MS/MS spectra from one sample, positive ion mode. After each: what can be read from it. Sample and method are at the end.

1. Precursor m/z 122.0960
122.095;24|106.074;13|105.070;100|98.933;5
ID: Composition C8H12N+; not identified further. It comes off at 11.7 min.
Peak formulas, by exact mass: 122.095 precursor | 105.070 C8H9+ loss of NH3

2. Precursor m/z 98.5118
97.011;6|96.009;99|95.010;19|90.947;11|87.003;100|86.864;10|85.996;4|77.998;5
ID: No confident match or formula. It comes off at 12.5 min.

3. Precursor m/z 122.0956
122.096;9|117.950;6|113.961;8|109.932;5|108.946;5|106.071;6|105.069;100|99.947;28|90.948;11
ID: Composition C8H12N+; not identified further. Class: Benzene and substituted derivatives. It comes off at 12.6 min.
Peak formulas, by exact mass: 122.096 precursor | 105.069 C8H9+ loss of NH3

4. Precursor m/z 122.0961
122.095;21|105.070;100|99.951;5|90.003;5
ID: Composition C8H12N+; not identified further. Class: Benzene and substituted derivatives. It comes off at 11.8 min.
Peak formulas, by exact mass: 122.095 precursor | 105.070 C8H9+ loss of NH3

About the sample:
Acquired on: maXis 4G
Run details: run type: blank
Project: AMG Bloom Attack
Keywords: bacteria, cultures, bloom
